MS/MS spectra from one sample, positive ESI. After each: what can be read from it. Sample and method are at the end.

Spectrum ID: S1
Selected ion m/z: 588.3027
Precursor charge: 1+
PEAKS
(263.1394, 100) C14H19N2O3+
(197.1288, 79) C10H17N2O2+
(166.0866, 72) C9H12NO2+
(169.1339, 69) C9H17N2O+
(326.1716, 67) C15H24N3O5+
(211.1444, 46) C11H19N2O2+
(183.1495, 26) C10H19N2O+
(263.1512, 26) C13H19N4O2+
(545.1942, 22)
(209.0925, 21) C10H13N2O3+
(120.0810, 18) C8H10N+
(473.2882, 16)
(159.0920, 15) C10H11N2+
(528.1919, 14)
(129.1023, 11) C6H13N2O+
(116.0706, 11) C5H10NO2+
(181.0974, 10) C9H13N2O2+
(326.2063, 10) C16H28N3O4+
(327.1755, 9)
(187.1080, 9) C8H15N2O3+
(374.1724, 9)
(445.2928, 9)
(264.1428, 8)
(360.2040, 8) C18H26N5O3+
(229.1549, 7) C11H21N2O3+
(215.1394, 7) C10H19N2O3+
(392.1821, 7) C19H26N3O6+
(588.3038, 7) precursor
(543.1786, 7)
(308.1606, 7) C15H22N3O4+
(227.1030, 6) C10H15N2O4+
(229.1189, 6) C10H17N2O4+
(170.1371, 5)
(213.1236, 5) C10H17N2O3+
(298.1764, 5) C14H24N3O4+
(110.0716, 4) C5H8N3+
//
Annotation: Ion C29H42N5O8+, likely [M+H]+ of C29H41N5O8; structure open. Likely class: Polypeptides. Confidence 0.97. Observed at 2.9 min.
Chance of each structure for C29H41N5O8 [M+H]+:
- CC(C)C(NC(=O)C1CCCN1)C(=O)NC(CCC(=O)O)C(=O)N1CCCC1C(=O)NC(Cc1ccccc1)C(=O)O, p=0.49
- none of these, p=0.51

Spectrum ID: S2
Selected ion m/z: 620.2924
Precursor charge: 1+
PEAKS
(263.1394, 100) C14H19N2O3+
(166.0865, 21) C9H12NO2+
(229.1187, 16) C10H17N2O4+
(264.1433, 7)
(209.0924, 6) C10H13N2O3+
(120.0810, 6) C8H10N+
(229.1552, 5) C11H21N2O3+
(297.1817, 5) C15H25N2O4+
(201.1236, 5) C9H17N2O3+
(245.0775, 5) C9H13N2O6+
(129.1023, 4)
(245.1137, 4)
(181.0973, 3)
(342.1294, 3)
(315.1921, 3)
(183.1131, 3)
(227.1029, 3)
(217.1339, 2)
(213.1237, 2)
(161.1286, 2)
(183.1496, 2)
//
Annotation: Ion C29H42N5O10+, likely [M+H]+ of C29H41N5O10; structure open. Confidence 0.98. Observed at 2.9 min.
Chance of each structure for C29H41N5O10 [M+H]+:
- CC(C)CC(N)C(=O)NC(CC(=O)O)C(=O)NC(CCC(=O)O)C(=O)N1CCCC1C(=O)NC(Cc1ccccc1)C(=O)O (in silico), p=0.06
- CCC(C)C(N)C(=O)NC(CC(=O)O)C(=O)NC(CCC(=O)O)C(=O)N1CCCC1C(=O)NC(Cc1ccccc1)C(=O)O (in silico), p=0.05
- none of these, p=0.89

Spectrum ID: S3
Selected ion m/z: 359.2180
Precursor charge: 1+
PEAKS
(341.2077, 100) C17H29N2O5+ loss of H2O
(297.1814, 51) C15H25N2O4+ loss of C2H6O2
(187.1444, 43) C9H19N2O2+
(201.1237, 41) C9H17N2O3+
(161.1288, 36) C7H17N2O2+
(219.1344, 33) C9H19N2O4+
(273.1813, 31) C13H25N2O4+ loss of C4H6O2
(102.0915, 27) C5H12NO+
(137.0600, 26) C8H9O2+
(315.1921, 21) C15H27N2O5+ loss of C2H4O
(119.1181, 17) C5H15N2O+
(359.2176, 13) precursor
(126.0915, 12) C7H12NO+
(124.1122, 11) C8H14N+
(205.1550, 11) C9H21N2O3+
(121.0286, 11) C7H5O2+
(256.1545, 10) C13H22NO4+
(342.2112, 9)
(165.1026, 7) C9H13N2O+
(100.0395, 7) C4H6NO2+
(101.1074, 7) C5H13N2+
(195.1128, 6) C10H15N2O2+
(154.0866, 6) C8H12NO2+
(116.0707, 6) C5H10NO2+
(129.1022, 5) C6H13N2O+
(109.0652, 5) C7H9O+
(123.0806, 5) C8H11O+
(159.0766, 4) C6H11N2O3+
(263.1390, 4) C14H19N2O3+ loss of C3H12O3
(154.1232, 4) C9H16NO+
(139.1233, 4) C8H15N2+
(167.1185, 4) C9H15N2O+
(120.0811, 4)
(183.1134, 4)
(255.1709, 3)
(167.0820, 3)
//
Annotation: Best ion formula, uncertain: C17H31N2O6+. Confidence 0.81. Observed at 2.9 min.

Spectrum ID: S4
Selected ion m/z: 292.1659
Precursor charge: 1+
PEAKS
(292.1659, 100) precursor
(172.1447, 40) C8H18N3O+
(274.1554, 16) C15H20N3O2+ loss of H2O
(155.1181, 12) C8H15N2O+
(275.1394, 9) C15H19N2O3+ loss of NH3
(154.1341, 8) C8H16N3+
(178.0501, 6) C9H8NO3+
(121.0285, 6) C7H5O2+
(262.1554, 5) C14H20N3O2+ loss of CH2O
(115.1231, 5) C6H15N2+
(190.0501, 4) C10H8NO3+
(162.0552, 3) C9H8NO2+
(126.0551, 3) C6H8NO2+
(189.0661, 2) C10H9N2O2+
(103.1232, 2) C5H15N2+
(188.1071, 2) C12H14NO+
(173.1482, 1)
(180.0659, 1)
(150.0552, 1)
(120.0809, 1)
(130.0502, 1)
(113.1075, 1)
(177.0658, 1)
(122.0966, 1)
(245.1285, 1)
//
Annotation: Best ion formula, uncertain: C15H22N3O3+. Confidence 0.77. Observed at 2.9 min.

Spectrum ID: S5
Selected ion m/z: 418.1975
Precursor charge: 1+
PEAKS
(418.1980, 100) precursor
(275.1395, 94) C15H19N2O3+
(400.1875, 39) C21H26N3O5+ loss of H2O
(292.1660, 29) C15H22N3O3+
(197.0923, 24) C9H13N2O3+
(166.0866, 18) C9H12NO2+
(120.0809, 18) C8H10N+
(162.0553, 15) C9H8NO2+
(280.1661, 11) C14H22N3O3+
(223.1081, 9) C11H15N2O3+
(239.1397, 8) C12H19N2O3+
(276.1429, 8)
(178.0502, 7) C9H8NO3+
(401.1892, 6)
(298.1765, 5) C14H24N3O4+
(229.1549, 4) C11H21N2O3+
(241.1550, 4) C12H21N2O3+
(274.1551, 4) C15H20N3O2+
(254.1137, 4) C11H16N3O4+
(360.1196, 4) C17H18N3O6+ loss of C4H10
(114.0916, 4)
(172.1447, 3)
(121.0284, 3)
(155.1182, 3)
(329.0457, 3)
(177.1026, 3)
(212.1286, 3)
(358.1768, 3)
(127.0869, 3)
(180.0659, 3)
(155.0816, 2)
(116.0706, 2)
(129.1023, 2)
(219.0768, 2)
(257.1287, 2)
//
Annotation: Ion C21H28N3O6+, likely [M+H]+ of C21H27N3O6; structure open. Confidence 0.94. Observed at 3.0 min.

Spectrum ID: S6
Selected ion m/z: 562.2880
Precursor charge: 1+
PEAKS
(449.2039, 100) C21H29N4O7+
(183.1496, 76) C10H19N2O+
(211.1445, 73) C11H19N2O2+
(245.1289, 72) C14H17N2O2+
(360.1561, 65) C18H22N3O5+
(217.1340, 58) C13H17N2O+
(120.0810, 54) C8H10N+
(263.1031, 41) C13H15N2O4+
(562.2884, 38) precursor
(473.2405, 26) C24H33N4O6+ loss of C3H7NO2
(358.2132, 19) C20H28N3O3+
(352.1512, 16) C16H22N3O6+
(450.2075, 15)
(235.1081, 12) C12H15N2O3+
(205.0824, 10) C7H13N2O5+
(431.1933, 7) C21H27N4O6+
(361.1593, 6)
(126.0550, 6) C6H8NO2+
(246.1324, 6)
(217.0980, 5) C12H13N2O2+
(491.2519, 4) C24H35N4O7+ loss of C3H5NO
(212.1479, 4)
(218.1379, 4)
(378.1679, 4)
(516.2831, 3)
(263.1397, 3)
(129.1025, 3)
(184.1532, 3)
(334.1411, 3)
(474.2431, 3)
(544.2776, 3)
(340.2020, 3)
(229.1550, 2)
(264.1064, 2)
(362.1344, 2)
(121.0842, 2)
//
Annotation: Ion C27H40N5O8+, likely [M+H]+ of C27H39N5O8; structure open. Likely class: Polypeptides. Confidence 0.99. Observed at 3.0 min.
Chance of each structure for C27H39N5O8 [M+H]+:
- CC(C)CC(N)C(=O)N1CCCC1C(=O)NC(Cc1ccccc1)C(=O)NC(CC(=O)O)C(=O)NC(C)C(=O)O (in silico), p=0.12
- CCC(C)C(N)C(=O)N1CCCC1C(=O)NC(Cc1ccccc1)C(=O)NC(CC(=O)O)C(=O)NC(C)C(=O)O (in silico), p=0.06
- none of these, p=0.82

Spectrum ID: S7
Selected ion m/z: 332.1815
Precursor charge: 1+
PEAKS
(206.1503, 100) C8H20N3O3+
(332.1821, 96) precursor
(102.0915, 72) C5H12NO+
(119.1181, 68) C5H15N2O+
(296.1609, 45) C14H22N3O4+ loss of 2 H2O
(214.0713, 31) C9H12NO5+
(314.1717, 23) C14H24N3O5+ loss of H2O
(186.0763, 19) C8H12NO4+
(171.1131, 14) C8H15N2O2+
(245.1501, 14) C11H21N2O4+ loss of C3H5NO2
(168.0660, 12) C8H10NO3+
(129.1024, 11) C6H13N2O+
(172.0968, 10) C8H14NO3+
(188.1394, 9) C8H18N3O2+
(196.0607, 8)
(127.0389, 8) C6H7O3+
(153.1023, 7) C8H13N2O+
(169.0860, 6) C9H13O3+
(330.0547, 5)
(132.1019, 5) C6H14NO2+
(116.0708, 5) C5H10NO2+
(150.0549, 5) C8H8NO2+
(120.0809, 5) C8H10N+
(186.1127, 4)
(148.0603, 4)
(131.1179, 3)
(299.1022, 3)
(170.0274, 3)
(141.1022, 3)
(121.0284, 3)
(109.0286, 3)
(109.0651, 3)
(188.0708, 3)
(121.1015, 3)
(191.1064, 3)
(155.9745, 3)
//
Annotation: Best ion formula, uncertain: C14H26N3O6+. Confidence 0.80. Observed at 3.0 min.

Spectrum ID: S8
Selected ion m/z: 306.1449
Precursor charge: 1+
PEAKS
(180.0658, 100) C9H10NO3+
(208.0608, 82) C10H10NO4+ loss of C5H10N2
(121.0286, 68) C7H5O2+
(186.1240, 37) C8H16N3O2+
(288.1349, 30) C15H18N3O3+ loss of H2O
(190.0501, 9) C10H8NO3+
(181.0692, 5)
(209.0642, 4)
(140.1184, 3)
(168.1134, 3)
(289.1383, 2)
(122.0319, 2)
//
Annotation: Ion C15H20N3O4+, likely [M+H]+ of C15H19N3O4; structure open. Confidence 0.82. Observed at 3.0 min.

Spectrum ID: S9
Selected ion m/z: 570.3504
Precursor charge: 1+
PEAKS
(211.1445, 100) C11H19N2O2+
(457.2666, 69) C21H37N4O7+
(183.1496, 62) C10H19N2O+
(340.1874, 62) C16H26N3O5+
(570.3511, 42) precursor
(229.1187, 32) C10H17N2O4+
(453.2717, 28) C22H37N4O6+
(243.1344, 26) C11H19N2O4+
(324.2288, 21) C17H30N3O3+
(230.1137, 17) C9H16N3O4+
(247.1293, 16) C10H19N2O5+
(215.1394, 12) C10H19N2O3+
(425.2764, 8) C21H37N4O5+
(458.2694, 8)
(439.2559, 8) C21H35N4O6+
(471.2819, 7) C22H39N4O7+ loss of C5H9NO
(360.2133, 6) C16H30N3O6+
(212.1478, 5)
(341.1907, 5)
(454.2748, 4)
(306.2182, 4) C17H28N3O2+
(358.1979, 4)
(244.1385, 4)
(126.0553, 3)
(183.1132, 3)
(229.1551, 3)
(312.1920, 3)
(184.1530, 3)
(270.1454, 2)
(342.2033, 2)
(129.1024, 2)
//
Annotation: Ion C27H48N5O8+, likely [M+H]+ of C27H47N5O8; structure open. Likely class: Polypeptides. Confidence 1.00. Observed at 3.1 min.

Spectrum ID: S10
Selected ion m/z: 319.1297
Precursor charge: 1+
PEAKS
(283.1082, 100) C16H15N2O3+ loss of 2 H2O
(241.0976, 52) C14H13N2O2+ loss of C2H6O3
(256.0973, 41) C15H14NO3+ loss of CH5NO2
(229.0976, 15) C13H13N2O2+ loss of C3H6O3
(301.1188, 15) C16H17N2O4+ loss of H2O
(302.1032, 9) C16H16NO5+ loss of NH3
(284.1116, 9)
(255.1131, 7) C15H15N2O2+ loss of CH2O2 + H2O
(284.0924, 7) C16H14NO4+ loss of H2O + NH3
(226.0741, 6)
(160.0431, 6)
(242.1012, 4)
(257.1010, 4)
(164.0708, 4)
(188.0709, 3)
(273.1250, 2)
(138.0551, 2)
(240.0902, 2)
//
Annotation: Ion C16H19N2O5+, likely [M+H]+ of C16H18N2O5; structure open. Confidence 0.98. Observed at 3.1 min.
Chance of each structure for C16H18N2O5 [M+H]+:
- C=CC1=C(C)C(=O)NC1(O)C=C1NC(=O)C(CCC(=O)O)=C1C, p=0.19
- C=CC1=C(C)C(=O)NC1=CC1(O)NC(=O)C(CCC(=O)O)=C1C, p=0.08
- C=CC1=C(C)C(O)(C=C2NC(=O)C(CCC(=O)O)=C2C)NC1=O, p=0.06
- none of these, p=0.67

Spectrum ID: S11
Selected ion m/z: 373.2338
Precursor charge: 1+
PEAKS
(355.2234, 100) C18H31N2O5+ loss of H2O
(187.1444, 63) C9H19N2O2+
(287.1970, 43) C14H27N2O4+ loss of C4H6O2
(102.0915, 19) C5H12NO+
(151.0757, 14) C9H11O2+
(356.2269, 14)
(205.1550, 13) C9H21N2O3+
(119.1181, 13) C5H15N2O+
(124.1123, 11) C8H14N+
(123.0807, 9) C8H11O+
(373.2338, 8) precursor
(101.1075, 7) C5H13N2+
(288.2003, 5)
(152.1073, 4)
(169.1339, 4)
(154.1230, 4)
(188.1478, 4)
(201.1236, 3)
(116.0708, 3)
//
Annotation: Best ion formula, uncertain: C18H33N2O6+. Confidence 0.59. Observed at 3.2 min.

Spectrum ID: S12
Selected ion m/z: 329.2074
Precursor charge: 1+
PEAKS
(161.1287, 100) C7H17N2O2+
(151.0756, 51) C9H11O2+
(311.1969, 29) C16H27N2O4+ loss of H2O
(126.0915, 25) C7H12NO+
(123.0806, 24) C8H11O+
(270.1703, 15) C14H24NO4+ loss of C2H5NO
(102.0915, 13) C5H12NO+
(329.2074, 10) precursor
(269.1863, 8) C14H25N2O3+ loss of C2H4O2
(114.0915, 6) C6H12NO+
(141.0911, 5) C8H13O2+
(252.1597, 5) C14H22NO3+ loss of C2H7NO2
(133.0649, 4) C9H9O+
(162.1319, 4)
(143.1181, 4)
(312.2003, 3)
(152.0789, 3)
(128.1072, 3)
//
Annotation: The ion is C16H29N2O5+. Confidence 0.93. Observed at 3.2 min.

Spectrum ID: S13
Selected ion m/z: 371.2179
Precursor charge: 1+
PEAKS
(168.1022, 100) C9H14NO2+
(353.2077, 83) C18H29N2O5+ loss of H2O
(185.1288, 57) C9H17N2O2+
(186.1127, 55) C9H16NO3+
(236.1649, 42) C14H22NO2+
(254.1754, 37) C14H24NO3+
(307.2021, 36) C17H27N2O3+ loss of CH2O2 + H2O
(335.1971, 32) C18H27N2O4+ loss of 2 H2O
(151.0756, 21) C9H11O2+
(100.0395, 16) C4H6NO2+
(211.1080, 13) C10H15N2O3+
(203.1393, 12) C9H19N2O3+
(123.0807, 9) C8H11O+
(354.2112, 8)
(271.2021, 8) C14H27N2O3+
(208.1698, 8) C13H22NO+
(258.0624, 7)
(325.1407, 6)
(325.1557, 6)
(154.0865, 6) C8H12NO2+
(116.0708, 6) C5H10NO2+
(125.0963, 5) C8H13O+
(194.1180, 5) C11H16NO2+
(169.1055, 5)
(253.1185, 5) C12H17N2O4+
(132.0809, 4) C9H10N+
(255.1796, 4)
(308.2056, 4)
(120.0810, 4)
(336.2008, 4)
(187.1162, 3)
(237.1687, 3)
(227.1759, 2)
(133.0861, 2)
(178.0866, 2)
(182.0814, 2)
//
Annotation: The ion is C18H31N2O6+. Confidence 0.94. Observed at 3.3 min.

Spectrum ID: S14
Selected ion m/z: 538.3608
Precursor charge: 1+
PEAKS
(310.2130, 100) C16H28N3O3+
(395.3024, 54) C21H39N4O3+
(324.2288, 52) C17H30N3O3+
(211.1444, 51) C11H19N2O2+
(423.2973, 46) C22H39N4O4+
(197.1288, 38) C10H17N2O2+
(229.1550, 24) C11H21N2O3+
(183.1495, 14) C10H19N2O+
(116.0708, 13) C5H10NO2+
(311.2166, 12)
(169.1338, 10) C9H17N2O+
(292.2028, 9) C16H26N3O2+
(325.2324, 7)
(424.3001, 6)
(396.3054, 5)
(215.1396, 4) C10H19N2O3+
(120.0809, 4)
(212.1477, 4)
(213.1238, 4)
(439.2924, 4)
(129.1025, 4)
(199.1807, 4)
(296.2341, 3)
(227.1757, 3)
(213.1601, 3)
(538.3613, 3) precursor
(241.1549, 3)
(282.2185, 2)
(166.0865, 2)
(110.0715, 2)
(230.1583, 2)
(520.2481, 2)
//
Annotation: Ion C27H48N5O6+, likely [M+H]+ of C27H47N5O6; structure open. Likely class: Polypeptides. Confidence 1.00. Observed at 3.4 min.

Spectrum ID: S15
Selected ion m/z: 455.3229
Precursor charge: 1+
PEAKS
(211.1444, 100) C11H19N2O2+
(183.1495, 60) C10H19N2O+
(342.2393, 60) C17H32N3O4+
(245.1864, 15) C12H25N2O3+
(455.3236, 14) precursor
(324.2290, 14) C17H30N3O3+
(244.1660, 7) C11H22N3O3+
(212.1478, 7)
(308.1226, 7)
(343.2429, 6)
(129.1024, 4) C6H13N2O+
(184.1529, 4)
(229.1550, 3)
//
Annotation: Ion C23H43N4O5+, likely [M+H]+ of C23H42N4O5; structure open. Confidence 1.00. Observed at 3.4 min.

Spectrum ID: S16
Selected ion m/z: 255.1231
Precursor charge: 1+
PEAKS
(237.1125, 100) C13H17O4+ loss of H2O
(193.1226, 21) C12H17O2+ loss of CH2O3
(209.1175, 12) C12H17O3+ loss of CH2O2
(191.1069, 11) C12H15O2+ loss of CH2O2 + H2O
(163.1120, 8) C11H15O+ loss of C2H4O4
(238.1159, 8)
(191.9718, 6)
(175.1120, 5) C12H15O+ loss of CH4O4
(219.1020, 4) C13H15O3+ loss of 2 H2O
(214.9878, 3)
(137.0963, 3)
(255.1232, 3) precursor
(135.1170, 3)
(151.0756, 2)
//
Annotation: Ion C13H19O5+, likely [M+H]+ of C13H18O5; structure open. Confidence 0.97. Observed at 3.6 min.
Chance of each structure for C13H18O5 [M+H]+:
- CC12OC(C)(C3OOC1O3)C1CCCCC2C1=O, p=0.32
- none of these, p=0.68

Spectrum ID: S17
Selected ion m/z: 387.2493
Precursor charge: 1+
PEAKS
(369.2391, 100) C19H33N2O5+ loss of H2O
(187.1444, 69) C9H19N2O2+
(301.2128, 40) C15H29N2O4+ loss of C4H6O2
(102.0915, 18) C5H12NO+
(205.1550, 15) C9H21N2O3+
(119.1181, 13) C5H15N2O+
(370.2425, 13)
(121.0287, 13) C7H5O2+
(124.1123, 11) C8H14N+
(137.0963, 9) C9H13O+
(101.1075, 8) C5H13N2+
(387.2504, 8) precursor
(201.1236, 7) C9H17N2O3+
(126.0916, 6) C7H12NO+
(137.0599, 5) C8H9O2+
(154.1228, 5) C9H16NO+
(165.0913, 4) C10H13O2+
(302.2169, 4)
(255.1216, 4) C13H19O5+
(155.1068, 4)
(298.1189, 4)
(169.1339, 4)
(152.1073, 4)
(161.1289, 3)
(188.1479, 3)
(119.0857, 3)
(141.0910, 2)
(289.1144, 2)
(123.0418, 2)
(109.0649, 2)
//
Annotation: Best ion formula, uncertain: C19H35N2O6+. Confidence 0.85. Observed at 3.6 min.

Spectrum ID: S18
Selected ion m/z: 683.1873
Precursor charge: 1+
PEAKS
(683.1874, 100) precursor
(665.1766, 17) C26H27F2N8O11+ loss of H2O
(583.1711, 16)
(535.1620, 14)
(450.0729, 13)
(201.1237, 7) C9H17N2O3+
(394.1284, 5)
(468.0844, 3)
(584.1735, 3)
(666.1805, 3)
(202.1272, 3)
(565.1603, 2)
(379.0581, 2)
(451.0766, 2)
(538.1490, 2)
(494.1431, 2)
(536.1686, 1)
(553.1736, 1)
(543.1785, 1)
(137.0596, 1) C8H9O2+
(383.0540, 1)
(229.1547, 1) C11H21N2O3+
(305.1118, 1)
(357.2031, 1)
(491.0983, 1)
(203.0792, 1)
(438.0730, 1)
(308.1613, 1)
(401.0646, 1)
(129.1023, 1) C6H13N2O+
(537.1409, 1)
(382.0454, 1)
(263.1405, 1)
(368.0682, 1)
(511.1037, 1)
(284.1397, 1)
//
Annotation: Ion C26H29F2N8O12+; neutral C26H28F2N8O12, RDBE 16; structure open. Observed at 3.7 min.

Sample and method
Source: Streptomyces sp.
Acquired on: Q Exactive
Preparation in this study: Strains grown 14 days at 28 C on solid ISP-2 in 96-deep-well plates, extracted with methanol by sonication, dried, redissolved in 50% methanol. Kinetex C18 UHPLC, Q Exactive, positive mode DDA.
Run details: time: 14 days; material: culture extract; method: C18 reversed phase, positive mode DDA, Q Exactive; extract: methanol; medium: ISP-2 agar
Title: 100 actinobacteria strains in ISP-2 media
